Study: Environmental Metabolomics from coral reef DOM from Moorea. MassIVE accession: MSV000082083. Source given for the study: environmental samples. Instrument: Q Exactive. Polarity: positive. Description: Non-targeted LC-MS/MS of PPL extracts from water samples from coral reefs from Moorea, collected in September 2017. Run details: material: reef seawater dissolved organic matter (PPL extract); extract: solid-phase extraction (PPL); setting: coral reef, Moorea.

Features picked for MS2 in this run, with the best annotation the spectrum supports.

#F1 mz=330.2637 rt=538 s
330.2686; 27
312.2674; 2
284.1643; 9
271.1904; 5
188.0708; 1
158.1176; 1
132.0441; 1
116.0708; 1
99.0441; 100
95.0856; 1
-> Composition C18H36NO4+; not identified further. Confidence 0.99.
Possible structures for C18H36NO4 [M]+ (probability): CCCCCCCCCC(=O)OC(CC[N+](C)(C)C)CC(=O)O (in silico), p=0.13; CCCCCCCCOC(=O)CC(CC[N+](C)(C)C)OC(C)=O (in silico), p=0.03; something else, p=0.84
Annotated peaks: 99.0441: C5H7O2+; 271.1904: C15H27O4+ (C3H9N lost)

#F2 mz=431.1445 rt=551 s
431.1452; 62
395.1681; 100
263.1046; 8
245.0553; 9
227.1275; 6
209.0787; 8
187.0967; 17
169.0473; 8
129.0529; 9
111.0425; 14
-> Ion C18H29ClNaO8+, likely [M+Na]+ of C18H29ClO8; structure open. Confidence 0.91.
Annotated peaks: 111.0425: C4H8NaO2+; 129.0529: C4H10NaO3+; 169.0473: C6H10NaO4+; 187.0967: C9H15O4+; 209.0787: C9H14NaO4+; 227.1275: C12H19O4+; 245.0553: C9H15ClNaO4+ (C9H14O4 lost); 395.1681: C18H28NaO8+ (HCl lost); 431.1452: precursor

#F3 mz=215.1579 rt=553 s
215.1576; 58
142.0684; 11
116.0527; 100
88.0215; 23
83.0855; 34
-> Ion C11H23N2S+, likely [M+H]+ of C11H22N2S; structure open. Confidence 0.95.
Annotated peaks: 83.0855: C6H11+ (C5H12N2S lost); 88.0215: C3H6NS+ (C8H17N lost); 116.0527: C5H10NS+ (C6H13N lost); 142.0684: C7H12NS+ (C4H11N lost); 215.1576: precursor

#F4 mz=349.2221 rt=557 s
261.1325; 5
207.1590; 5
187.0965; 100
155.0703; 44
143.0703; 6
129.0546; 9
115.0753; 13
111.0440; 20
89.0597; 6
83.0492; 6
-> Ion C17H33O7+, likely [M+H]+ of C17H32O7; structure open. Confidence 0.99.
Annotated peaks: 83.0492: C5H7O+; 89.0597: C4H9O2+; 111.0440: C6H7O2+; 115.0753: C6H11O2+; 129.0546: C6H9O3+; 143.0703: C7H11O3+; 155.0703: C8H11O3+ (C9H22O4 lost); 187.0965: C9H15O4+ (C8H18O3 lost); 207.1590: C10H23O4+ (C7H10O3 lost); 261.1325: C12H21O6+ (C5H12O lost)

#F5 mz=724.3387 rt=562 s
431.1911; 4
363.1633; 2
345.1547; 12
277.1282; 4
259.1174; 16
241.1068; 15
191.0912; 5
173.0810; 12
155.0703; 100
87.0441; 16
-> Ion C32H54NO17+, likely [M+NH4]+ of C32H50O17; structure open. Likely class: Carboxylic acids and derivatives. Confidence 1.00.
Possible structures for C32H50O17 [M+NH4]+ (probability): CC(O)CC(=O)OC(C)CC(=O)OC(C)CC(=O)OC(C)CC(=O)OC(C)CC(=O)OC(C)CC(=O)OC(C)CC(=O)OC(C)CC(=O)O (in silico), p=0.24; something else, p=0.76
Annotated peaks: 87.0441: C4H7O2+; 155.0703: C8H11O3+; 173.0810: C8H13O4+; 191.0912: C8H15O5+; 241.1068: C12H17O5+; 259.1174: C12H19O6+; 277.1282: C12H21O7+; 345.1547: C16H25O8+; 431.1911: C20H31O10+

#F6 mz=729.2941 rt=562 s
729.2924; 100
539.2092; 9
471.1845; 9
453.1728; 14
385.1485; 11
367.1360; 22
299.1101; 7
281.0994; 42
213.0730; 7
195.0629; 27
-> Ion C32H50NaO17+, likely [M+Na]+ of C32H50O17; structure open. Likely class: Carboxylic acids and derivatives. Confidence 0.98.
Possible structures for C32H50O17 [M+Na]+ (probability): CC(O)CC(=O)OC(C)CC(=O)OC(C)CC(=O)OC(C)CC(=O)OC(C)CC(=O)OC(C)CC(=O)OC(C)CC(=O)OC(C)CC(=O)O (in silico), p=0.23; something else, p=0.77
Annotated peaks: 195.0629: C8H12NaO4+; 213.0730: C8H14NaO5+; 281.0994: C12H18NaO6+; 299.1101: C12H20NaO7+; 367.1360: C16H24NaO8+; 385.1485: C18H25O9+; 453.1728: C20H30NaO10+; 471.1845: C20H32NaO11+; 539.2092: C24H36NaO12+ (C8H14O5 lost); 729.2924: precursor

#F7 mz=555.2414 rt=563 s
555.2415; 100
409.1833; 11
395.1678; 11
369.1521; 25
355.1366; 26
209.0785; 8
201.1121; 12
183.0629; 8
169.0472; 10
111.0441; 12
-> Ion C25H40NaO12+, likely [M+Na]+ of C25H40O12; structure open. Likely class: Carboxylic acids and derivatives. Confidence 0.99.
Annotated peaks: 111.0441: C6H7O2+; 169.0472: C6H10NaO4+; 183.0629: C7H12NaO4+; 201.1121: C10H17O4+; 209.0785: C9H14NaO4+; 355.1366: C15H24NaO8+; 369.1521: C16H26NaO8+ (C9H14O4 lost); 395.1678: C18H28NaO8+ (C7H12O4 lost); 409.1833: C19H30NaO8+ (C6H10O4 lost); 555.2415: precursor

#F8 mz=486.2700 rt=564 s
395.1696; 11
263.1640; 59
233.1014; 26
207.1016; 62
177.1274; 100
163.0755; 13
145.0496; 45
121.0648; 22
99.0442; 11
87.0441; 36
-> Ion C24H40NO9+, likely [M+NH4]+ of C24H36O9; structure open. Likely class: Benzene and substituted derivatives. Confidence 0.94.
Possible structures for C24H36O9 [M+NH4]+ (probability): Cc1cc(CCC(=O)OCCOCCOCCOC(=O)CCC(=O)O)cc(C(C)(C)C)c1O (in silico), p=0.17; something else, p=0.83
Annotated peaks: 87.0441: C4H7O2+; 99.0442: C5H7O2+; 121.0648: C8H9O+; 145.0496: C6H9O4+; 163.0755: C10H11O2+; 177.1274: C12H17O+; 207.1016: C12H15O3+; 233.1014: C10H17O6+; 263.1640: C16H23O3+

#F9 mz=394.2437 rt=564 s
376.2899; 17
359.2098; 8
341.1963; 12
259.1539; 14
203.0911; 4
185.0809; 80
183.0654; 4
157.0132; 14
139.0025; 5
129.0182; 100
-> Ion C18H36NO8+, likely [M+NH4]+ of C18H32O8; structure open. Likely class: Carboxylic acids and derivatives. Confidence 0.98.
Annotated peaks: 129.0182: C5H5O4+; 157.0132: C6H5O5+; 183.0654: C9H11O4+; 185.0809: C9H13O4+; 203.0911: C9H15O5+ (C9H21NO3 lost); 259.1539: C13H23O5+ (C5H13NO3 lost); 341.1963: C18H29O6+ (2 H2O + NH3 lost)

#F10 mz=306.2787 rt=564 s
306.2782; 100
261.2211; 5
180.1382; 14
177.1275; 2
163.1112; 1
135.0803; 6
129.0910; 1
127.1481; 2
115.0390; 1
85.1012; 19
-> Ion C20H36NO+, likely [M+H]+ of C20H35NO; structure open. Likely class: Benzene and substituted derivatives. Confidence 0.80.
Annotated peaks: 85.1012: C6H13+; 127.1481: C9H19+ (C11H17NO lost); 135.0803: C9H11O+ (C11H25N lost); 177.1275: C12H17O+ (C8H19N lost); 180.1382: C11H18NO+ (C9H18 lost); 261.2211: C18H29O+ (C2H7N lost); 306.2782: precursor

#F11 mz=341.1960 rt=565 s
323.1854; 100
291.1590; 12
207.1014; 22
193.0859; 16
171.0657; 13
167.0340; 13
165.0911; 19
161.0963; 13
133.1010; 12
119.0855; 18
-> Composition C18H29O6+; not identified further. Confidence 0.98.
Annotated peaks: 119.0855: C9H11+; 133.1010: C10H13+; 161.0963: C11H13O+ (C7H16O5 lost); 165.0911: C10H13O2+ (C8H16O4 lost); 167.0340: C8H7O4+ (C10H22O2 lost); 171.0657: C8H11O4+ (C10H18O2 lost); 193.0859: C11H13O3+ (C7H16O3 lost); 207.1014: C12H15O3+ (C6H14O3 lost); 291.1590: C17H23O4+ (CH6O2 lost); 323.1854: C18H27O5+ (H2O lost)

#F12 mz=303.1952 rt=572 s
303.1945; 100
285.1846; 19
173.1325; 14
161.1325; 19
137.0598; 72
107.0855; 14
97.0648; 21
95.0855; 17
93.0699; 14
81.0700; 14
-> Composition C19H27O3+; not identified further. Likely class: Steroids and steroid derivatives. Confidence 1.00.
Annotated peaks: 81.0700: C6H9+; 93.0699: C7H9+; 95.0855: C7H11+; 97.0648: C6H9O+; 107.0855: C8H11+ (C11H16O3 lost); 137.0598: C8H9O2+ (C11H18O lost); 161.1325: C12H17+ (C7H10O3 lost); 173.1325: C13H17+ (C6H10O3 lost); 285.1846: C19H25O2+ (H2O lost); 303.1945: precursor

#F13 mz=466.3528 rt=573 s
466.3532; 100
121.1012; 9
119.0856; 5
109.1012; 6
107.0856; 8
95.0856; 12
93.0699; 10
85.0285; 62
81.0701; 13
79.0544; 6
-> [M+H]+ of CAR 20:3;O, C27H47NO5 (rule-based lipid annotation). The places of the oxygens and of any double bond are not determined.
Annotated peaks: 79.0544: C6H7+; 81.0701: C6H9+; 85.0285: C4H5O2+; 93.0699: C7H9+; 95.0856: C7H11+; 107.0856: C8H11+; 109.1012: C8H13+; 119.0856: C9H11+; 121.1012: C9H13+; 466.3532: precursor

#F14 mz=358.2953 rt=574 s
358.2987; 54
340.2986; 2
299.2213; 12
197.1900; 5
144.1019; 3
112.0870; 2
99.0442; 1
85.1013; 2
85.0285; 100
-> [M+H]+ of CAR 13:0, C20H39NO4 (rule-based lipid annotation).
Annotated peaks: 85.0285: C4H5O2+; 197.1900: C13H25O+ (C7H15NO3 lost); 299.2213: C17H31O4+ (C3H9N lost); 358.2987: precursor

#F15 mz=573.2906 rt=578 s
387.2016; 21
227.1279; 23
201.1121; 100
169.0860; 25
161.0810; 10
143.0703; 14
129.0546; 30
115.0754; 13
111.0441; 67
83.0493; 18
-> Ion formula probably C28H45O12+. This ion alone may not settle the call. Confidence 0.79.
Annotated peaks: 83.0493: C5H7O+; 111.0441: C6H7O2+; 115.0754: C6H11O2+; 129.0546: C6H9O3+; 143.0703: C7H11O3+; 161.0810: C7H13O4+; 169.0860: C9H13O3+; 201.1121: C10H17O4+; 227.1279: C12H19O4+; 387.2016: C19H31O8+ (C9H14O4 lost)

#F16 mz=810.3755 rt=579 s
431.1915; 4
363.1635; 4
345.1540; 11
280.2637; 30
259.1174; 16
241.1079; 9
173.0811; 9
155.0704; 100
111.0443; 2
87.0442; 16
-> Composition C36H60NO19+; not identified further. Likely class: Carboxylic acids and derivatives. Confidence 0.96.
Annotated peaks: 87.0442: C4H7O2+; 155.0704: C8H11O3+; 173.0811: C8H13O4+; 241.1079: C12H17O5+; 259.1174: C12H19O6+; 280.2637: C18H34NO+; 345.1540: C16H25O8+

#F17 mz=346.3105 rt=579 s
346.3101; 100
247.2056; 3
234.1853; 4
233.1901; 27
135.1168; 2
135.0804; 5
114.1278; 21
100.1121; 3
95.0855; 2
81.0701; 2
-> Ion C23H40NO+, likely [M+H]+ of C23H39NO; structure open. Confidence 0.72.
Annotated peaks: 81.0701: C6H9+; 95.0855: C7H11+; 100.1121: C6H14N+; 114.1278: C7H16N+; 135.0804: C9H11O+; 135.1168: C10H15+; 233.1901: C16H25O+ (C7H15N lost); 234.1853: C15H24NO+ (C8H16 lost); 247.2056: C17H27O+ (C6H13N lost); 346.3101: precursor

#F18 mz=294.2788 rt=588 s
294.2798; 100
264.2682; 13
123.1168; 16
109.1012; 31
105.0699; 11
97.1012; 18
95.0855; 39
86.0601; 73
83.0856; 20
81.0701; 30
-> Composition C19H36NO+; not identified further. Confidence 0.99.
Annotated peaks: 81.0701: C6H9+; 83.0856: C6H11+; 86.0601: C4H8NO+; 95.0855: C7H11+ (C12H25NO lost); 97.1012: C7H13+ (C12H23NO lost); 105.0699: C8H9+ (C11H27NO lost); 109.1012: C8H13+ (C11H23NO lost); 123.1168: C9H15+ (C10H21NO lost); 264.2682: C18H34N+ (CH2O lost); 294.2798: precursor

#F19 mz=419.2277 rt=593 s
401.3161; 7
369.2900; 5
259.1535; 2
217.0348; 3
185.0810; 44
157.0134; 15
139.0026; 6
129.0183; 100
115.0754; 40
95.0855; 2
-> Ion C20H35O9+, likely [M+H]+ of C20H34O9; structure open. Confidence 0.97.
Possible structures for C20H34O9 [M+H]+ (probability): CCCCOC(=O)COC(=O)CC(O)(CC(=O)OCCCC)C(=O)OCCCC, p=0.09; CCCCOC(=O)COC(=O)C(O)(CC(=O)OCCCC)CC(=O)OCCCC, p=0.07; something else, p=0.84
Annotated peaks: 115.0754: C6H11O2+; 129.0183: C5H5O4+; 157.0134: C6H5O5+; 185.0810: C9H13O4+

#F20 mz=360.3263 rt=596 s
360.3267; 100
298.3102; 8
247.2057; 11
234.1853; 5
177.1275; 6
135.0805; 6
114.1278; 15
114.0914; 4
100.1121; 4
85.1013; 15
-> Ion C24H42NO+, likely [M+H]+ of C24H41NO; structure open. Confidence 0.71.
Annotated peaks: 85.1013: C6H13+; 100.1121: C6H14N+; 114.0914: C6H12NO+; 114.1278: C7H16N+; 135.0805: C9H11O+; 177.1275: C12H17O+ (C12H25N lost); 234.1853: C15H24NO+ (C9H18 lost); 247.2057: C17H27O+ (C7H15N lost); 360.3267: precursor

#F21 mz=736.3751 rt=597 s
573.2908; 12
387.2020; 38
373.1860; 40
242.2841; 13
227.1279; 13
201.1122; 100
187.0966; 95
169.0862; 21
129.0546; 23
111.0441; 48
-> Ion C34H58NO16+, likely [M+NH4]+ of C34H54O16; structure open. Likely class: Carboxylic acids and derivatives. Confidence 0.93.
Annotated peaks: 111.0441: C6H7O2+; 129.0546: C6H9O3+; 169.0862: C9H13O3+; 187.0966: C9H15O4+; 201.1122: C10H17O4+; 227.1279: C12H19O4+; 242.2841: C16H36N+; 373.1860: C18H29O8+; 387.2020: C19H31O8+; 573.2908: C28H45O12+ (C6H13NO4 lost)

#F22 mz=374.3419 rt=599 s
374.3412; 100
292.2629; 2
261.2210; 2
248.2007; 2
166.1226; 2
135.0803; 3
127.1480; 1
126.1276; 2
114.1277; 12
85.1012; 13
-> Ion C25H44NO+, likely [M+H]+ of C25H43NO; structure open. Likely class: Benzene and substituted derivatives. Confidence 0.94.
Annotated peaks: 85.1012: C6H13+; 114.1277: C7H16N+; 126.1276: C8H16N+; 127.1480: C9H19+; 135.0803: C9H11O+; 166.1226: C10H16NO+; 248.2007: C16H26NO+ (C9H18 lost); 261.2210: C18H29O+ (C7H15N lost); 292.2629: C19H34NO+ (C6H10 lost); 374.3412: precursor

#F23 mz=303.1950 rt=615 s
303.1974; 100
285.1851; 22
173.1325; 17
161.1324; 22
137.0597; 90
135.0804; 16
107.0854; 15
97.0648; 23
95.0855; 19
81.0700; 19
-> Level 3: related to the [M+H]+ ion of nandrolone, CC12CCC3C4=C(CCC3C1CCC2O)CC(=O)CC4, with +CO (+27.9949 Da). (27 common, 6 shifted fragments) Ion C19H27O3+, neutral C19H26O3. The scaffold is a hypothesis.
Annotated peaks: 81.0700: C6H9+; 95.0855: C7H11+; 97.0648: C6H9O+; 107.0854: C8H11+ (C11H16O3 lost); 135.0804: C9H11O+ (C10H16O2 lost); 137.0597: C8H9O2+ (C11H18O lost); 161.1324: C12H17+ (C7H10O3 lost); 285.1851: C19H25O2+ (H2O lost); 303.1974: precursor

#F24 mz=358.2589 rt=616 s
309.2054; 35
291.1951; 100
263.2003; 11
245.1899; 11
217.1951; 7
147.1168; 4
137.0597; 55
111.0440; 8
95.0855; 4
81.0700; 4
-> Composition C19H36NO5+; not identified further. Confidence 1.00.
Annotated peaks: 81.0700: C6H9+; 95.0855: C7H11+; 111.0440: C6H7O2+; 137.0597: C8H9O2+; 147.1168: C11H15+; 217.1951: C16H25+ (C3H11NO5 lost); 245.1899: C17H25O+ (C2H11NO4 lost); 263.2003: C17H27O2+ (C2H9NO3 lost); 291.1951: C18H27O3+ (CH9NO2 lost); 309.2054: C18H29O4+ (CH7NO lost)

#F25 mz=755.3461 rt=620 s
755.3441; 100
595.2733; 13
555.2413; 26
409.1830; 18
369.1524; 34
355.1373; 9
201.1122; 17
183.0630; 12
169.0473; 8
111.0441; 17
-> Ion C35H56NaO16+, likely [M+Na]+ of C35H56O16; structure open. Confidence 0.91.
Annotated peaks: 111.0441: C6H7O2+; 169.0473: C6H10NaO4+; 183.0630: C7H12NaO4+; 201.1122: C10H17O4+; 355.1373: C15H24NaO8+; 369.1524: C16H26NaO8+; 409.1830: C19H30NaO8+; 555.2413: C25H40NaO12+; 755.3441: precursor

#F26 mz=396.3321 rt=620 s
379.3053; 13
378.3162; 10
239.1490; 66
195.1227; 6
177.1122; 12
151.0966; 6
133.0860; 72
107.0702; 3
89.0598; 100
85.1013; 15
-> Ion C20H46NO6+, likely [M+NH4]+ of C20H42O6; structure open. Likely class: Organooxygen compounds. Confidence 0.95.
Possible structures for C20H42O6 [M+NH4]+ (probability): 2-[2-[2-[2-(2-decoxyethoxy)ethoxy]ethoxy]ethoxy]ethanol, CCCCCCCCCCOCCOCCOCCOCCOCCO, p=0.52; CCCCC(C)CCCCOCCOCCOCCOCCOCCO, p=0.06; CCCCCCC(C)CCOCCOCCOCCOCCOCCO, p=0.05; CC(C)CCCCCCCOCCOCCOCCOCCOCCO, p=0.04; CCCCCC(C)CCCOCCOCCOCCOCCOCCO, p=0.04; something else, p=0.29
Annotated peaks: 85.1013: C6H13+; 89.0598: C4H9O2+; 133.0860: C6H13O3+; 151.0966: C6H15O4+; 177.1122: C8H17O4+; 195.1227: C8H19O5+; 239.1490: C10H23O6+ (C10H23N lost); 379.3053: C20H43O6+ (NH3 lost)

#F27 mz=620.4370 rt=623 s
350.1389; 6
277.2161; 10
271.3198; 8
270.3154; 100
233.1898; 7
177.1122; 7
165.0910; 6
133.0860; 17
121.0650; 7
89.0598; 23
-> Composition C32H62NO10+; not identified further. Confidence 1.00.
Annotated peaks: 89.0598: C4H9O2+; 121.0650: C8H9O+; 133.0860: C6H13O3+; 165.0910: C10H13O2+; 177.1122: C8H17O4+; 233.1898: C16H25O+; 270.3154: C18H40N+; 277.2161: C18H29O2+

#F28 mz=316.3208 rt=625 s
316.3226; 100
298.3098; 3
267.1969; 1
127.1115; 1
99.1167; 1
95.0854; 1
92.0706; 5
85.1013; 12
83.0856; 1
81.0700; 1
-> Composition C19H42NO2+; not identified further. Confidence 0.98.
Annotated peaks: 81.0700: C6H9+; 83.0856: C6H11+; 85.1013: C6H13+; 92.0706: C3H10NO2+; 95.0854: C7H11+; 99.1167: C7H15+; 127.1115: C8H15O+ (C11H27NO lost); 298.3098: C19H40NO+ (H2O lost); 316.3226: precursor

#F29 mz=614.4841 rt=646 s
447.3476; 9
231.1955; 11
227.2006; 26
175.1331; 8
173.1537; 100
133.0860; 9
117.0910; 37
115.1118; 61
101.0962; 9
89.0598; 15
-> Ion C31H68NO10+, likely [M+NH4]+ of C31H64O10; structure open. Likely class: Organooxygen compounds. Confidence 0.97.
Possible structures for C31H64O10 [M+NH4]+ (probability): CCCCOCC(C)OCC(C)OCC(C)OCC(C)OCC(C)OCC(C)OCC(C)OCC(C)OCC(C)O, p=0.43; CCCCOC(C)COC(C)COC(C)COC(C)COC(C)COC(C)COC(C)COC(C)COC(C)CO, p=0.14; something else, p=0.43
Annotated peaks: 89.0598: C4H9O2+; 101.0962: C6H13O+; 115.1118: C7H15O+; 117.0910: C6H13O2+; 133.0860: C6H13O3+; 173.1537: C10H21O2+; 175.1331: C9H19O3+; 227.2006: C14H27O2+; 231.1955: C13H27O3+

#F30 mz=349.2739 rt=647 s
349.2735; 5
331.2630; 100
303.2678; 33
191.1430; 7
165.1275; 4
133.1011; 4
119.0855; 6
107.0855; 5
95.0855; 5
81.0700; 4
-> Composition C22H37O3+; not identified further. Confidence 1.00.
Possible structures for C22H36O3 [M+H]+ (probability): CC=Cc1oc(CCCCCCCCCCCCC(=O)O)c(C)c1C (in silico), p=0.06; CCCC=Cc1oc(CCCCCCCCCCC(=O)O)c(C)c1C, p=0.06; something else, p=0.88
Annotated peaks: 81.0700: C6H9+; 95.0855: C7H11+; 107.0855: C8H11+; 119.0855: C9H11+; 133.1011: C10H13+; 191.1430: C13H19O+ (C9H18O2 lost); 303.2678: C21H35O+ (CH2O2 lost); 331.2630: C22H35O2+ (H2O lost); 349.2735: precursor

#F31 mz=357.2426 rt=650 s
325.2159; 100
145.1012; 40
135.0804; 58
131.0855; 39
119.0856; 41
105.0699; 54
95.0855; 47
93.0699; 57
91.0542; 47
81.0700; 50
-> Composition C23H33O3+; not identified further. Confidence 0.99.
Annotated peaks: 81.0700: C6H9+; 91.0542: C7H7+; 93.0699: C7H9+; 95.0855: C7H11+; 105.0699: C8H9+; 119.0856: C9H11+; 131.0855: C10H11+; 135.0804: C9H11O+; 145.1012: C11H13+; 325.2159: C22H29O2+ (CH4O lost)

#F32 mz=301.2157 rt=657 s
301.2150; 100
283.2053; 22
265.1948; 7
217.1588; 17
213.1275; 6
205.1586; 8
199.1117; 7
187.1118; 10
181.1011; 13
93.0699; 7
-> Composition C20H29O2+; not identified further. Confidence 1.00.
Annotated peaks: 93.0699: C7H9+; 187.1118: C13H15O+ (C7H14O lost); 199.1117: C14H15O+ (C6H14O lost); 205.1586: C14H21O+ (C6H8O lost); 213.1275: C15H17O+ (C5H12O lost); 217.1588: C15H21O+ (C5H8O lost); 265.1948: C20H25+ (2 H2O lost); 283.2053: C20H27O+ (H2O lost); 301.2150: precursor

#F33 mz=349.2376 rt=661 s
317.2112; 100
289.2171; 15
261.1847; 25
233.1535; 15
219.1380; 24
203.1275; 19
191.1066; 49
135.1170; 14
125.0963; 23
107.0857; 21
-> Ion C21H33O4+, likely [M+H]+ of C21H32O4; structure open. Confidence 0.86.
Annotated peaks: 107.0857: C8H11+; 125.0963: C8H13O+; 135.1170: C10H15+; 191.1066: C12H15O2+ (C9H18O2 lost); 203.1275: C10H19O4+ (C11H14 lost); 219.1380: C14H19O2+ (C7H14O2 lost); 233.1535: C15H21O2+ (C6H12O2 lost); 261.1847: C17H25O2+ (C4H8O2 lost); 289.2171: C19H29O2+ (C2H4O2 lost); 317.2112: C20H29O3+ (CH4O lost)

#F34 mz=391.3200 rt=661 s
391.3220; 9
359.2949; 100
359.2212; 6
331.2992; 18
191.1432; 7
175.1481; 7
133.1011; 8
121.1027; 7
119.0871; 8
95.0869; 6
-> Composition C25H43O3+; not identified further. Confidence 0.96.
Annotated peaks: 133.1011: C10H13+; 175.1481: C13H19+; 191.1432: C13H19O+; 331.2992: C23H39O+ (C2H4O2 lost); 359.2949: C24H39O2+ (CH4O lost); 391.3220: precursor

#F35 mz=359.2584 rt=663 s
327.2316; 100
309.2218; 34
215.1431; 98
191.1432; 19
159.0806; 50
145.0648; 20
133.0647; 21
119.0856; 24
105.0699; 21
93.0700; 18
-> Composition C23H35O3+; not identified further. Confidence 0.95.
Annotated peaks: 93.0700: C7H9+; 105.0699: C8H9+; 119.0856: C9H11+; 133.0647: C9H9O+; 145.0648: C10H9O+; 159.0806: C11H11O+; 191.1432: C13H19O+ (C10H16O2 lost); 215.1431: C15H19O+ (C8H16O2 lost); 309.2218: C22H29O+ (CH6O2 lost); 327.2316: C22H31O2+ (CH4O lost)

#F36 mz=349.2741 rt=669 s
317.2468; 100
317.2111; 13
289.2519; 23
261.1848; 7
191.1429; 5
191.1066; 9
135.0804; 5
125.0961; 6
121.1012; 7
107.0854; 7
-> Composition C22H37O3+; not identified further. Confidence 1.00.
Annotated peaks: 107.0854: C8H11+; 121.1012: C9H13+; 125.0961: C8H13O+; 135.0804: C9H11O+; 191.1066: C12H15O2+ (C10H22O lost); 191.1429: C13H19O+ (C9H18O2 lost); 261.1848: C17H25O2+ (C5H12O lost); 289.2519: C20H33O+ (C2H4O2 lost); 317.2468: C21H33O2+ (CH4O lost)

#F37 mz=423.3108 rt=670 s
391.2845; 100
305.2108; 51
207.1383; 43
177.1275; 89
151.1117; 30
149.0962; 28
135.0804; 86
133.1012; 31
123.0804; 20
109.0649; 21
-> Composition C25H43O5+; not identified further. Confidence 0.97.
Annotated peaks: 109.0649: C7H9O+; 123.0804: C8H11O+; 133.1012: C10H13+; 135.0804: C9H11O+; 149.0962: C10H13O+; 151.1117: C10H15O+; 177.1275: C12H17O+; 207.1383: C13H19O2+; 305.2108: C19H29O3+ (C6H14O2 lost); 391.2845: C24H39O4+ (CH4O lost)

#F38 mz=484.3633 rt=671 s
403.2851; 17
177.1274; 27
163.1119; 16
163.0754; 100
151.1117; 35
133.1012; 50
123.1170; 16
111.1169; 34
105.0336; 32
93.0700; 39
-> Ion C27H50NO6+, likely [M+NH4]+ of C27H46O6; structure open. Confidence 0.95.
Annotated peaks: 93.0700: C7H9+; 105.0336: C7H5O+; 111.1169: C8H15+; 123.1170: C9H15+; 133.1012: C10H13+; 151.1117: C10H15O+; 163.0754: C10H11O2+; 163.1119: C11H15O+; 177.1274: C12H17O+; 403.2851: C25H39O4+ (C2H11NO2 lost)
